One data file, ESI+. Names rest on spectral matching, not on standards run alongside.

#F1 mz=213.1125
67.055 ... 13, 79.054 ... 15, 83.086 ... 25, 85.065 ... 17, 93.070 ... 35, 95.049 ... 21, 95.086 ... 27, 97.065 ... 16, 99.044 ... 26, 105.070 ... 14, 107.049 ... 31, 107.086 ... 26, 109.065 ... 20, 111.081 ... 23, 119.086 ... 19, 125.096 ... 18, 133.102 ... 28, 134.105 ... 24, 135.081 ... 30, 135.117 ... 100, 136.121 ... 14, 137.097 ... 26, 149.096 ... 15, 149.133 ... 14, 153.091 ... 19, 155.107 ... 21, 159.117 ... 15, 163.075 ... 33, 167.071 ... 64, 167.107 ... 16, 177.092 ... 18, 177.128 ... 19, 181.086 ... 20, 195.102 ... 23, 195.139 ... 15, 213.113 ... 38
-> Composition C11H17O4+; not identified further. Confidence 0.99. Retention 2.6 min.
Assigned peaks: 213.113: C11H17O4+ (precursor); 195.102: C11H15O3+; 181.086: C10H13O3+; 177.092: C11H13O2+; 167.107: C10H15O2+; 167.071: C9H11O3+; 163.075: C10H11O2+; 155.107: C9H15O2+; 153.091: C9H13O2+; 149.096: C10H13O+; 137.097: C9H13O+; 135.117: C10H15+; 135.081: C9H11O+; 133.102: C10H13+; 125.096: C8H13O+; 119.086: C9H11+; 111.081: C7H11O+; 109.065: C7H9O+; 107.086: C8H11+; 107.049: C7H7O+; 105.070: C8H9+; 99.044: C5H7O2+; 97.065: C6H9O+; 95.086: C7H11+; 95.049: C6H7O+; 93.070: C7H9+; 85.065: C5H9O+; 83.086: C6H11+; 79.054: C6H7+; 67.055: C5H7+

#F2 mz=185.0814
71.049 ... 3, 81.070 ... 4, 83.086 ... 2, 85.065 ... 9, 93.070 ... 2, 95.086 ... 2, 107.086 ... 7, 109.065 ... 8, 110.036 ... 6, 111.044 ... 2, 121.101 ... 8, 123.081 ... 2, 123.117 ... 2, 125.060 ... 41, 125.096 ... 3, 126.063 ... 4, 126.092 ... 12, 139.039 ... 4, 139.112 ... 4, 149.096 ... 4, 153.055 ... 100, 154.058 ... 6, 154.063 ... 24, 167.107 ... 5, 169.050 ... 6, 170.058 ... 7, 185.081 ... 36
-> Ion C9H13O4+, likely [M+H]+ of C9H12O4; structure open. Confidence 0.99. Retention 2.6 min.
Assigned peaks: 185.081: C9H13O4+ (precursor); 169.050: C8H9O4+; 154.063: C8H10O3+•; 153.055: C8H9O3+; 125.060: C7H9O2+; 109.065: C7H9O+; 107.086: C8H11+; 85.065: C5H9O+; 81.070: C6H9+
Possible structures for C9H12O4 [M+H]+ (probability): 20% 2,4,5-trimethoxyphenol, COc1cc(OC)c(OC)cc1O; 8% 3,4,5-Trimethoxyphenol, COc1cc(O)cc(OC)c1OC; 72% other

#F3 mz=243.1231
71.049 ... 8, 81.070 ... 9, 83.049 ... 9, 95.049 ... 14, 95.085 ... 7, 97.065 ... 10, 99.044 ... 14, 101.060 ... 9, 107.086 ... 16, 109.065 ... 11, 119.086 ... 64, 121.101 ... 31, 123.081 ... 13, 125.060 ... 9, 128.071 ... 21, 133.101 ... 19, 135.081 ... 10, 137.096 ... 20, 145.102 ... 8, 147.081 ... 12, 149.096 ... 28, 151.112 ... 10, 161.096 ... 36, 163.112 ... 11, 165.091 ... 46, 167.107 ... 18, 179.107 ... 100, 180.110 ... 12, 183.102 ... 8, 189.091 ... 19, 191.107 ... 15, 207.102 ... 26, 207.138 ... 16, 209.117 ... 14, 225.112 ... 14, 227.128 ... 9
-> Ion C12H19O5+, likely [M+H]+ of C12H18O5; structure open. Confidence 0.93. Retention 2.7 min.
Assigned peaks: 225.112: C12H17O4+; 207.102: C12H15O3+; 189.091: C12H13O2+; 183.102: C10H15O3+; 179.107: C11H15O2+; 167.107: C10H15O2+; 165.091: C10H13O2+; 163.112: C11H15O+; 161.096: C11H13O+; 151.112: C10H15O+; 149.096: C10H13O+; 147.081: C10H11O+; 145.102: C11H13+; 137.096: C9H13O+; 135.081: C9H11O+; 133.101: C10H13+; 125.060: C7H9O2+; 123.081: C8H11O+; 121.101: C9H13+; 119.086: C9H11+; 109.065: C7H9O+; 107.086: C8H11+; 101.060: C5H9O2+; 99.044: C5H7O2+; 97.065: C6H9O+; 95.085: C7H11+; 95.049: C6H7O+; 83.049: C5H7O+; 81.070: C6H9+; 71.049: C4H7O+

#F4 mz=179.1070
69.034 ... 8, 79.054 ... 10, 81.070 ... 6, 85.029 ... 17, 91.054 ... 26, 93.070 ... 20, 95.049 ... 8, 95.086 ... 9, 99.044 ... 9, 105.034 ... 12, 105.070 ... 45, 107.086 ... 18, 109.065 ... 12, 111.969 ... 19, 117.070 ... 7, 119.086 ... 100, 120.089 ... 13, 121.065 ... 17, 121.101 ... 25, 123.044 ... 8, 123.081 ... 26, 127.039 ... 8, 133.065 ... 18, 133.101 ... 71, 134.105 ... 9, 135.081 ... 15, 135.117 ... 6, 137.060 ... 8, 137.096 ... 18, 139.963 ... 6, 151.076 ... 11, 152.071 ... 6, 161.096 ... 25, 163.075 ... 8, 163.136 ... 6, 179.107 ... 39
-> Composition C11H15O2+; not identified further. Confidence 1.00. Retention 2.7 min.
Assigned peaks: 179.107: C11H15O2+ (precursor); 163.075: C10H11O2+; 161.096: C11H13O+; 151.076: C9H11O2+; 137.096: C9H13O+; 137.060: C8H9O2+; 135.117: C10H15+; 135.081: C9H11O+; 133.101: C10H13+; 133.065: C9H9O+; 123.081: C8H11O+; 123.044: C7H7O2+; 121.101: C9H13+; 121.065: C8H9O+; 119.086: C9H11+; 117.070: C9H9+; 109.065: C7H9O+; 107.086: C8H11+; 105.070: C8H9+; 105.034: C7H5O+; 99.044: C5H7O2+; 95.086: C7H11+; 95.049: C6H7O+; 93.070: C7H9+; 91.054: C7H7+; 85.029: C4H5O2+; 81.070: C6H9+; 79.054: C6H7+; 69.034: C4H5O+

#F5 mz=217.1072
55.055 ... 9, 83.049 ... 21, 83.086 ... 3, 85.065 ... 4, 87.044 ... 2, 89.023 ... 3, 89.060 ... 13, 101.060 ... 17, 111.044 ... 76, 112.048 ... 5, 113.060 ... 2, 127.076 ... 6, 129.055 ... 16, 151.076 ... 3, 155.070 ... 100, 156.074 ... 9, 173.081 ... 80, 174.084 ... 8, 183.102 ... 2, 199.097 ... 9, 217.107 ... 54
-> Composition C10H17O5+; not identified further. Confidence 0.99. Retention 2.7 min.
Assigned peaks: 217.107: C10H17O5+ (precursor); 199.097: C10H15O4+; 173.081: C8H13O4+; 155.070: C8H11O3+; 129.055: C6H9O3+; 127.076: C7H11O2+; 111.044: C6H7O2+; 101.060: C5H9O2+; 89.060: C4H9O2+; 83.049: C5H7O+; 55.055: C4H7+

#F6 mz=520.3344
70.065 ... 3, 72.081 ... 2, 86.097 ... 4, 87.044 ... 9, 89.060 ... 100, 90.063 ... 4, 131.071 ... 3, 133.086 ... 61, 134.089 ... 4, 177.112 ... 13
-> Putatively undecaethylene glycol (C22H46O12, [M+NH4]+): OCCOCCOCCOCCOCCOCCOCCOCCOCCOCCOCCO. Retention 2.7 min.
Assigned peaks: 177.112: C8H17O4+ from *CCOCCOCCOCCO; 133.086: C6H13O3+ from *CCOCCOCCO; 131.071: C6H11O3+; 89.060: C4H9O2+ from *CCOCCO; 87.044: C4H7O2+

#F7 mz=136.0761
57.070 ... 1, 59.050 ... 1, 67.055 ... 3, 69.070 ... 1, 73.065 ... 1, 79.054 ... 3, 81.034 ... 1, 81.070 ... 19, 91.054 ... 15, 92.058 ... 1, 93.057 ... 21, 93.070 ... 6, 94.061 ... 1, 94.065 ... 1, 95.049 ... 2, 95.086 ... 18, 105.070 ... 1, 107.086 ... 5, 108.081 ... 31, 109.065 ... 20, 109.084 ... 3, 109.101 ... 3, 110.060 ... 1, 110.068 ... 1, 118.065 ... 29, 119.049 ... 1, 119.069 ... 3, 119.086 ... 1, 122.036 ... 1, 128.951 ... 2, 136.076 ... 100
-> Composition C8H10NO+; not identified further. Confidence 1.00. Retention 2.7 min.
Assigned peaks: 136.076: C8H10NO+ (precursor); 119.049: C8H7O+; 118.065: C8H8N+; 109.065: C7H9O+; 108.081: C7H10N+; 95.049: C6H7O+; 93.070: C7H9+; 93.057: C6H7N+•; 91.054: C7H7+; 81.070: C6H9+; 79.054: C6H7+; 69.070: C5H9+; 67.055: C5H7+

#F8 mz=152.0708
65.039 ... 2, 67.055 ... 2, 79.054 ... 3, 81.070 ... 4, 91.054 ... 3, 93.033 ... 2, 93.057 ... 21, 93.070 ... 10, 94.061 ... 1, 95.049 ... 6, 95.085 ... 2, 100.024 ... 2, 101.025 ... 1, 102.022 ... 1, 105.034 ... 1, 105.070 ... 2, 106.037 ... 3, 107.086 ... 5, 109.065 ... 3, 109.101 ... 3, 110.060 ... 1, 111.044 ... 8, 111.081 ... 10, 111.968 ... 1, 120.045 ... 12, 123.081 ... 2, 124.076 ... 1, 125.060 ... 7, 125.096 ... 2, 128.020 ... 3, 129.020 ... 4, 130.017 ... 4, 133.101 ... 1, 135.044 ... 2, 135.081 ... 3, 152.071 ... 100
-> Composition C8H10NO2+; not identified further. Confidence 1.00. Retention 2.7 min.
Assigned peaks: 152.071: C8H10NO2+ (precursor); 135.044: C8H7O2+; 125.060: C7H9O2+; 124.076: C7H10NO+; 120.045: C7H6NO+; 111.044: C6H7O2+; 110.060: C6H8NO+; 109.065: C7H9O+; 105.034: C7H5O+; 95.049: C6H7O+; 93.070: C7H9+; 93.057: C6H7N+•; 93.033: C6H5O+; 91.054: C7H7+; 81.070: C6H9+; 79.054: C6H7+; 67.055: C5H7+; 65.039: C5H5+

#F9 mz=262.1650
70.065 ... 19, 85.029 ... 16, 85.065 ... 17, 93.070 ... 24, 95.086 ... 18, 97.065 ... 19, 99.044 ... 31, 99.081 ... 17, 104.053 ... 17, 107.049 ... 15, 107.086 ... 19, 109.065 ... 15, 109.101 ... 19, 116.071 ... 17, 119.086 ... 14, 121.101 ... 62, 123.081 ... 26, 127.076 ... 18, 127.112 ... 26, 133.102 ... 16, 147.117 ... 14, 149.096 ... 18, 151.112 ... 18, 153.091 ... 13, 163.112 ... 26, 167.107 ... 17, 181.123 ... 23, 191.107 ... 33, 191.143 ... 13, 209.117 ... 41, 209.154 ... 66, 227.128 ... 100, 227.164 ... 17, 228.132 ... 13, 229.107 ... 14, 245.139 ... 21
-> Ion C12H24NO5+, likely [M+NH4]+ of C12H20O5; structure open. Confidence 0.93. Retention 2.7 min.
Assigned peaks: 245.139: C12H21O5+; 227.128: C12H19O4+; 209.117: C12H17O3+; 191.107: C12H15O2+; 181.123: C11H17O2+; 167.107: C10H15O2+; 163.112: C11H15O+; 153.091: C9H13O2+; 151.112: C10H15O+; 149.096: C10H13O+; 147.117: C11H15+; 133.102: C10H13+; 127.112: C8H15O+; 127.076: C7H11O2+; 123.081: C8H11O+; 121.101: C9H13+; 119.086: C9H11+; 109.101: C8H13+; 109.065: C7H9O+; 107.086: C8H11+; 107.049: C7H7O+; 99.081: C6H11O+; 99.044: C5H7O2+; 97.065: C6H9O+; 95.086: C7H11+; 93.070: C7H9+; 85.065: C5H9O+; 85.029: C4H5O2+

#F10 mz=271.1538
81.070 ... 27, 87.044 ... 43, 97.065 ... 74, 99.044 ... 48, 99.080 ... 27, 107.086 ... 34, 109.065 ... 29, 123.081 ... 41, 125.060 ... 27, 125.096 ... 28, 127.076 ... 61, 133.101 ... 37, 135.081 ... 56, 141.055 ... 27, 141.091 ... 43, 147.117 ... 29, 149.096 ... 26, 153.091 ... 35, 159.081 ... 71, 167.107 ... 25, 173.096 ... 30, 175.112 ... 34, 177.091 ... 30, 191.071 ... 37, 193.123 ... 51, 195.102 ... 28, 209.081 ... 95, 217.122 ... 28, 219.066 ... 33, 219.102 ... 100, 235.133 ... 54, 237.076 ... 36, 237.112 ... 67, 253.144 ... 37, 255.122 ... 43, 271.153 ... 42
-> Formula only (level 4): ion C14H23O5+; adduct uncertain. Retention 2.7 min.
Assigned peaks: 271.153: C14H23O5+ (precursor); 255.122: C13H19O5+; 253.144: C14H21O4+; 237.112: C13H17O4+; 235.133: C14H19O3+; 219.102: C13H15O3+; 217.122: C14H17O2+; 209.081: C11H13O4+; 195.102: C11H15O3+; 193.123: C12H17O2+; 191.071: C11H11O3+; 177.091: C11H13O2+; 175.112: C12H15O+; 173.096: C12H13O+; 167.107: C10H15O2+; 159.081: C11H11O+; 153.091: C9H13O2+; 149.096: C10H13O+; 147.117: C11H15+; 141.091: C8H13O2+; 141.055: C7H9O3+; 135.081: C9H11O+; 133.101: C10H13+; 127.076: C7H11O2+; 125.096: C8H13O+; 125.060: C7H9O2+; 123.081: C8H11O+; 109.065: C7H9O+; 107.086: C8H11+; 99.080: C6H11O+; 99.044: C5H7O2+; 97.065: C6H9O+; 87.044: C4H7O2+; 81.070: C6H9+

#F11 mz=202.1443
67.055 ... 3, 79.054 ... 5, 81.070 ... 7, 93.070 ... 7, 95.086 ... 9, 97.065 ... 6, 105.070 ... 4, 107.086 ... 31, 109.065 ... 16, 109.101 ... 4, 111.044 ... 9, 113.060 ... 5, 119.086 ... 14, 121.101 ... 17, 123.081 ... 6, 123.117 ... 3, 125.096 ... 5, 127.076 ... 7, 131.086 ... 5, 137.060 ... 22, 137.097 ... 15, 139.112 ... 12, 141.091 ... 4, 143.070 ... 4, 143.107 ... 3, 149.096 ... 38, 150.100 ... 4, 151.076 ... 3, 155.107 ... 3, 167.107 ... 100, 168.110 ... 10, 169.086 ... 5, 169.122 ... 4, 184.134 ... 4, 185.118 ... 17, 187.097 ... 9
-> Ion C10H20NO3+, likely [M+NH4]+ of C10H16O3; structure open. Confidence 0.96. Retention 2.7 min.
Assigned peaks: 185.118: C10H17O3+; 167.107: C10H15O2+; 149.096: C10H13O+; 141.091: C8H13O2+; 139.112: C9H15O+; 137.097: C9H13O+; 131.086: C10H11+; 127.076: C7H11O2+; 125.096: C8H13O+; 123.081: C8H11O+; 121.101: C9H13+; 119.086: C9H11+; 113.060: C6H9O2+; 111.044: C6H7O2+; 109.101: C8H13+; 109.065: C7H9O+; 107.086: C8H11+; 97.065: C6H9O+; 95.086: C7H11+; 93.070: C7H9+; 81.070: C6H9+; 79.054: C6H7+

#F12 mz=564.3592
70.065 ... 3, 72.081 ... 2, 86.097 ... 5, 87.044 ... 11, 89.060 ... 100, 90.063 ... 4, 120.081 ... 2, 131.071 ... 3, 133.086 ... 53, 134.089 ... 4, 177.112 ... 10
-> Tentative: dodecaethylene glycol (C24H50O13, [M+NH4]+), OCCOCCOCCOCCOCCOCCOCCOCCOCCOCCOCCOCCO, or a close isomer. Retention 2.7 min.
Assigned peaks: 177.112: C8H17O4+; 133.086: C6H13O3+; 131.071: C6H11O3+; 89.060: C4H9O2+; 87.044: C4H7O2+

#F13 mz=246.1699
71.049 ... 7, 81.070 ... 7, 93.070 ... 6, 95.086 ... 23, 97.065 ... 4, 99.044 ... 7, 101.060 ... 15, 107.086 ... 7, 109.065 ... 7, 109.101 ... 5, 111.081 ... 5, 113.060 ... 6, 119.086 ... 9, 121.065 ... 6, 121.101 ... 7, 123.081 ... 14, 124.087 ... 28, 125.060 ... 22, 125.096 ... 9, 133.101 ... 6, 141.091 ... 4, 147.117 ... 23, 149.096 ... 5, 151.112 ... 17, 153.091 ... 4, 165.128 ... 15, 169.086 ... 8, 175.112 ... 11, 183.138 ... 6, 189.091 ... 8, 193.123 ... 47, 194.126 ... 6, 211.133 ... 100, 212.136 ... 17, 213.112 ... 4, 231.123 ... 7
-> Ion C12H24NO4+, likely [M+NH4]+ of C12H20O4; structure open. Confidence 0.98. Retention 2.7 min.
Assigned peaks: 211.133: C12H19O3+; 193.123: C12H17O2+; 183.138: C11H19O2+; 175.112: C12H15O+; 169.086: C9H13O3+; 165.128: C11H17O+; 153.091: C9H13O2+; 151.112: C10H15O+; 149.096: C10H13O+; 147.117: C11H15+; 141.091: C8H13O2+; 133.101: C10H13+; 125.096: C8H13O+; 125.060: C7H9O2+; 123.081: C8H11O+; 121.101: C9H13+; 121.065: C8H9O+; 119.086: C9H11+; 113.060: C6H9O2+; 111.081: C7H11O+; 109.101: C8H13+; 109.065: C7H9O+; 107.086: C8H11+; 101.060: C5H9O2+; 99.044: C5H7O2+; 97.065: C6H9O+; 95.086: C7H11+; 93.070: C7H9+; 81.070: C6H9+; 71.049: C4H7O+

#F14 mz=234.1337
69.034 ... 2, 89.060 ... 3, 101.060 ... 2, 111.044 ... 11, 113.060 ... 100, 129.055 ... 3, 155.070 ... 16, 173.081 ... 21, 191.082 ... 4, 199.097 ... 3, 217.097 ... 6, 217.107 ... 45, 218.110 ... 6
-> Composition C10H20NO5+; not identified further. Confidence 1.00. Retention 2.7 min.
Assigned peaks: 217.107: C10H17O5+; 173.081: C8H13O4+; 155.070: C8H11O3+; 113.060: C6H9O2+; 111.044: C6H7O2+

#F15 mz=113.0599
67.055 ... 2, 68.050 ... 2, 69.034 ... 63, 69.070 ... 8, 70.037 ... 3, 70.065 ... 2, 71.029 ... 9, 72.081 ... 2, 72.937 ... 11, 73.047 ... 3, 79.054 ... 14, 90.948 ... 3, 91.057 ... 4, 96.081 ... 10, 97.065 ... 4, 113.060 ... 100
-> Composition C6H9O2+; not identified further. May be an in-source fragment. Confidence 1.00. Retention 2.8 min.
Assigned peaks: 113.060: C6H9O2+ (precursor); 69.070: C5H9+; 69.034: C4H5O+

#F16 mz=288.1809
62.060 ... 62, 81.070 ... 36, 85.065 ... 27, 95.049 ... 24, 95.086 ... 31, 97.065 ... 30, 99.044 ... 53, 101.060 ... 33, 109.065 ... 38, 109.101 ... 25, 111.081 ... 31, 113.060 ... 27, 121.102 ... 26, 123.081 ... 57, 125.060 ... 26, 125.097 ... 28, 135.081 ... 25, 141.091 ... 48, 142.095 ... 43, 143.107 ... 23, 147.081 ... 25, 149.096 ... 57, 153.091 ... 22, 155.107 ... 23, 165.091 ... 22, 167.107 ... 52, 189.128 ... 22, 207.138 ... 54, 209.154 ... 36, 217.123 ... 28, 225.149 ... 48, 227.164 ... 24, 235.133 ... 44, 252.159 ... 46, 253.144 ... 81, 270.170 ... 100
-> Composition C14H26NO5+; not identified further. Confidence 0.99. Retention 2.8 min.
Assigned peaks: 270.170: C14H24NO4+; 253.144: C14H21O4+; 252.159: C14H22NO3+; 235.133: C14H19O3+; 227.164: C13H23O3+; 225.149: C13H21O3+; 217.123: C14H17O2+; 209.154: C13H21O2+; 207.138: C13H19O2+; 189.128: C13H17O+; 167.107: C10H15O2+; 155.107: C9H15O2+; 153.091: C9H13O2+; 149.096: C10H13O+; 147.081: C10H11O+; 143.107: C8H15O2+; 141.091: C8H13O2+; 135.081: C9H11O+; 125.097: C8H13O+; 125.060: C7H9O2+; 123.081: C8H11O+; 121.102: C9H13+; 113.060: C6H9O2+; 111.081: C7H11O+; 109.101: C8H13+; 109.065: C7H9O+; 101.060: C5H9O2+; 99.044: C5H7O2+; 97.065: C6H9O+; 95.086: C7H11+; 95.049: C6H7O+; 85.065: C5H9O+; 81.070: C6H9+; 62.060: C2H8NO+

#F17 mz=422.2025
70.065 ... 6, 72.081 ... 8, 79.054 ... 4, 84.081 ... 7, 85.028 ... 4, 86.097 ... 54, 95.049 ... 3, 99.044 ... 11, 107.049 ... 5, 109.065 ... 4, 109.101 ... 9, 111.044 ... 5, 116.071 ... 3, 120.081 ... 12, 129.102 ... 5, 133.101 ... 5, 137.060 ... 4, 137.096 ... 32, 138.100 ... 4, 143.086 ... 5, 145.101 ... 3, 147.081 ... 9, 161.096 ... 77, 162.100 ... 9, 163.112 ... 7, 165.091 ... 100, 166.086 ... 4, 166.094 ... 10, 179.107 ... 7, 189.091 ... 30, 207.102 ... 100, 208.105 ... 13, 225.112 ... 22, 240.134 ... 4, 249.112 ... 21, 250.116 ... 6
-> Composition C18H32NO10+; not identified further. Confidence 0.99. Retention 2.8 min.
Assigned peaks: 225.112: C12H17O4+; 207.102: C12H15O3+; 189.091: C12H13O2+; 179.107: C11H15O2+; 166.086: C9H12NO2+; 165.091: C10H13O2+; 163.112: C11H15O+; 161.096: C11H13O+; 147.081: C10H11O+; 143.086: C11H11+; 137.096: C9H13O+; 133.101: C10H13+; 111.044: C6H7O2+; 109.101: C8H13+; 107.049: C7H7O+; 99.044: C5H7O2+; 79.054: C6H7+

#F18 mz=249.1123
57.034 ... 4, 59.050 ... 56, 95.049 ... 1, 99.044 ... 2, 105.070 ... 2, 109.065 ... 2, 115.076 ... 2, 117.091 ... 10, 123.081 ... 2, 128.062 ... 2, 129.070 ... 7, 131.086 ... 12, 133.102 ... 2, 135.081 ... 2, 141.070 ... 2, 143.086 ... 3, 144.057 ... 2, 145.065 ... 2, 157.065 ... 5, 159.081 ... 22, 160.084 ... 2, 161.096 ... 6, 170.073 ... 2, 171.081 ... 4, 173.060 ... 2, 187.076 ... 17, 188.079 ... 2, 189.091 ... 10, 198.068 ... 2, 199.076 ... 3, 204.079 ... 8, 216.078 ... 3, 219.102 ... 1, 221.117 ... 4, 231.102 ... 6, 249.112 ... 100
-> Composition C14H17O4+; not identified further. Confidence 1.00. Retention 2.8 min.
Assigned peaks: 249.112: C14H17O4+ (precursor); 231.102: C14H15O3+; 221.117: C13H17O3+; 204.079: C12H12O3+•; 199.076: C13H11O2+; 189.091: C12H13O2+; 187.076: C12H11O2+; 171.081: C12H11O+; 161.096: C11H13O+; 159.081: C11H11O+; 157.065: C11H9O+; 143.086: C11H11+; 131.086: C10H11+; 129.070: C10H9+; 117.091: C6H13O2+; 59.050: C3H7O+; 57.034: C3H5O+
